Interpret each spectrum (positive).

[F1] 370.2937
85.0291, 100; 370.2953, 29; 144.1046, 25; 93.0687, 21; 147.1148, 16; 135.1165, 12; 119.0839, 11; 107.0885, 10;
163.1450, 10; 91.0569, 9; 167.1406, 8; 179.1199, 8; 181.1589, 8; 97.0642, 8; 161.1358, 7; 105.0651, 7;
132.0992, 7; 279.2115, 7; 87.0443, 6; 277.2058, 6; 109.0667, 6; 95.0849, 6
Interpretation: The ion is C21H40NO4+. Estimated probability 0.99. Retention 6.7 min.

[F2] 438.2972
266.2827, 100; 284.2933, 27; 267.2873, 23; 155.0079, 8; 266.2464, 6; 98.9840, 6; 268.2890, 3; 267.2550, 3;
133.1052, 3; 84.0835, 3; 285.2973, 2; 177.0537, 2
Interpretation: Assigned ions: 284.2933 C18H38NO+, 266.2827 C18H36N+, 266.2464 C17H32NO+. Ion C21H45NO6P+, likely [M+H]+ of C21H44NO6P; structure open. Class: Glycerophospholipids. Estimated probability 0.95. Retention 6.8 min.

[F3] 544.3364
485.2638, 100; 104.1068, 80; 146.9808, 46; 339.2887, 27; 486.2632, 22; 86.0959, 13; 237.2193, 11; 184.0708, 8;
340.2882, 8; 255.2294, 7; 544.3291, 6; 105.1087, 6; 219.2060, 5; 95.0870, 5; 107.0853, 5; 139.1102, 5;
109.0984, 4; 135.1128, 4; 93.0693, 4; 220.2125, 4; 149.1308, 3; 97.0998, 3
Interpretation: C26H52NO7P, [M+Na]+: LPC 18:1 or an isomer (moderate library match). The chain is known only by its carbons and double bonds. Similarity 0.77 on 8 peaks. Retention 6.8 min.

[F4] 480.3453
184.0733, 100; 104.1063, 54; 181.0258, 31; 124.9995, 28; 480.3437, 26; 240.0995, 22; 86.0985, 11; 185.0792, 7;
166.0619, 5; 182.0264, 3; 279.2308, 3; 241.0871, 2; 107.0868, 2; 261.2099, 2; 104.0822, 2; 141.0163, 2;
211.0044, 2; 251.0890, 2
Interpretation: The ion is C24H51NO6P+. Estimated probability 1.00. Retention 6.9 min.

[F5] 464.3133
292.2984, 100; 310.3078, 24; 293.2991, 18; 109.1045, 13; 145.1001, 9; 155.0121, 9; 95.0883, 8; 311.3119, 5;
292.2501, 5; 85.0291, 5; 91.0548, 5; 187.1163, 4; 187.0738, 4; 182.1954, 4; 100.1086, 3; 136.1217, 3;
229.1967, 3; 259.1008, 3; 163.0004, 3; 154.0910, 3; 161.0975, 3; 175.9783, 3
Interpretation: Ion C23H47NO6P+, likely [M+H]+ of C23H46NO6P; structure open. Estimated probability 0.94. Retention 6.9 min.
Chance of each structure for C23H46NO6P [M+H]+: 0.14 CCCCCC=CCC=CCCCCCCCCNCCOP(=O)(O)OCC(O)CO (in silico); 0.86 other

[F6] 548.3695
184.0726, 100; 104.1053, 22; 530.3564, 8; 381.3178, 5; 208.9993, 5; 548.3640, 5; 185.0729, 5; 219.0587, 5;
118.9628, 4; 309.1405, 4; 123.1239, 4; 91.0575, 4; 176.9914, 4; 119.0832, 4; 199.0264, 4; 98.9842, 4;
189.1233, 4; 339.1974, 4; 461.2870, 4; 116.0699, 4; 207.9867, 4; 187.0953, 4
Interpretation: LPC 20:2, C28H54NO7P, [M+H]+; lysophosphatidylcholine by its class-specific fragments. The chain is known only by its carbons and double bonds. Retention 7.0 min.

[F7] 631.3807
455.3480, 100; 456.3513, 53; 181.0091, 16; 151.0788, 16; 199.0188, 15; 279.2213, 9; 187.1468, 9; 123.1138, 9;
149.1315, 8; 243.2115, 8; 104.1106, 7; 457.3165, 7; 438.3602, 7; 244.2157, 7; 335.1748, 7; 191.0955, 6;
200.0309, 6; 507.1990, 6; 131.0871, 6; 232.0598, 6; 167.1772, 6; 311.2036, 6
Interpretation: Fragments: 187.1468 C14H19+, 181.0091 C6H6NaO5+, 149.1315 C11H17+. The ion is C34H56NaO9+. Estimated probability 0.91. Retention 7.4 min.

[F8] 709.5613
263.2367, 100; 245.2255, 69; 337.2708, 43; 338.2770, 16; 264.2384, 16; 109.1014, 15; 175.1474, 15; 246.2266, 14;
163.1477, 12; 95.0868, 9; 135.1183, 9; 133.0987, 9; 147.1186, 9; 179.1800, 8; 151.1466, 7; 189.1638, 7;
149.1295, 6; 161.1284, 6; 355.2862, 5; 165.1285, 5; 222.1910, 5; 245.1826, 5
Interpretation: The ion is C42H77O8+. Estimated probability 1.00. Retention 7.8 min.

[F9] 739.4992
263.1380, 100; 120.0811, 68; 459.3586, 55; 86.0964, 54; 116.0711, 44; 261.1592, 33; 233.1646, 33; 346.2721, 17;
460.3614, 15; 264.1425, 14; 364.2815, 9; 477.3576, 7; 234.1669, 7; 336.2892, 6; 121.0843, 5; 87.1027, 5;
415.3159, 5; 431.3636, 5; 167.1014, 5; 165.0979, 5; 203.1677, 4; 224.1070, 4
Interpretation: Ion C42H67N4O7+, likely [M+H]+ of C42H66N4O7; structure open. Estimated probability 0.96. Retention 7.9 min.

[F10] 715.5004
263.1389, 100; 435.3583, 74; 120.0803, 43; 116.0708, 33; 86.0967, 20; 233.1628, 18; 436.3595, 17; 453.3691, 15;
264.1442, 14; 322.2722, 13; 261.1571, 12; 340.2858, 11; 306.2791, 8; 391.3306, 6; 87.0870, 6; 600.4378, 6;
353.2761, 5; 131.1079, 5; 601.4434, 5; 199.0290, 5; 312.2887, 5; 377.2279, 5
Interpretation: Ion C40H67N4O7+, likely [M+H]+ of C40H66N4O7; structure open. Class: Polypeptides. Estimated probability 0.95. Retention 8.2 min.

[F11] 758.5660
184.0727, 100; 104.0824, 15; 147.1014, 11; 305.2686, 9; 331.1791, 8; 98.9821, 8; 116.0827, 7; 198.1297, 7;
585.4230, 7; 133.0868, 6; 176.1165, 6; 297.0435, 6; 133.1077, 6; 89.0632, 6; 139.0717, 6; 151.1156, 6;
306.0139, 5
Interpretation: Assigned ions: 305.2686 C17H37O4+, 184.0727 C5H15NO4P+, 147.1014 C7H15O3+. Lipid: PC 34:2 (C42H80NO8P, [M+H]+). Sum composition; the individual chains are not resolved. Retention 9.2 min.

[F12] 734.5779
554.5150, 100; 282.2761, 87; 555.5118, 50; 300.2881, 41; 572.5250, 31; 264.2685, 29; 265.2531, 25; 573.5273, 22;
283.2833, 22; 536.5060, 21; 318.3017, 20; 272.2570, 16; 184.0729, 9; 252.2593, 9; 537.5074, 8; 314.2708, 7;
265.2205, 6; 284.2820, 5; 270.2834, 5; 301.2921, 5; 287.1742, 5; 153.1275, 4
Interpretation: Fragments: 572.5250 C34H70NO5+, 555.5118 C38H67O2+, 554.5150 C34H68NO4+, 300.2881 C18H38NO2+. Ion C40H80NO10+, likely [M+H]+ of C40H79NO10; structure open. Estimated probability 0.94. Retention 9.8 min.

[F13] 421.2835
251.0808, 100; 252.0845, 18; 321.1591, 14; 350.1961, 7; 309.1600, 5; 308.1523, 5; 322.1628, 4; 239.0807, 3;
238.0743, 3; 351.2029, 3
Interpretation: Ion C27H37N2O2+, likely [M+H]+ of C27H36N2O2; structure open. Estimated probability 0.99. Retention 9.9 min.
Chance of each structure for C27H36N2O2 [M+H]+: 0.10 1-(2-ethylhexylamino)-4-(pentylamino)anthracene-9,10-dione, CCCCCNc1ccc(NCC(CC)CCCC)c2c1C(=O)c1ccccc1C2=O; 0.09 CCCCCCCCNc1ccc(NCCCCC)c2c1C(=O)c1ccccc1C2=O (in silico); 0.09 CCCCC(CC)CNc1ccc(NCCC(C)C)c2c1C(=O)c1ccccc1C2=O; 0.72 other

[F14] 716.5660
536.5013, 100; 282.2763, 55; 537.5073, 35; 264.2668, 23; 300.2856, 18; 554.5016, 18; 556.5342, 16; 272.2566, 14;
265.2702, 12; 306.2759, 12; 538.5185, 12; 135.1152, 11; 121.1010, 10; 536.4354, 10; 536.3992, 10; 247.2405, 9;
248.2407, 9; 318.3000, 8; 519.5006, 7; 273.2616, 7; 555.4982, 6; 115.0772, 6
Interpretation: Ion C40H78NO9+, likely [M+H]+ of C40H77NO9; structure open. Class: Sphingolipids. Estimated probability 0.96. Retention 10.1 min.

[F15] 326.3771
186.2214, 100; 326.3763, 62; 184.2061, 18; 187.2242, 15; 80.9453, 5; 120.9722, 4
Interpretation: The ion is C22H48N+. Class: Organonitrogen compounds. Estimated probability 1.00. Retention 13.1 min.

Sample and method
Organism or sample type: Mus musculus
Mass spectrometer: maXis
Preparation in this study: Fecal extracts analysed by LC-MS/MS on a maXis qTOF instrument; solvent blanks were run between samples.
Material: feces
Method: maXis qTOF, LC-MS/MS
Treatment: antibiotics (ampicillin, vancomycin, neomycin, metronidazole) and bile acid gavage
Time: 48 hours
Data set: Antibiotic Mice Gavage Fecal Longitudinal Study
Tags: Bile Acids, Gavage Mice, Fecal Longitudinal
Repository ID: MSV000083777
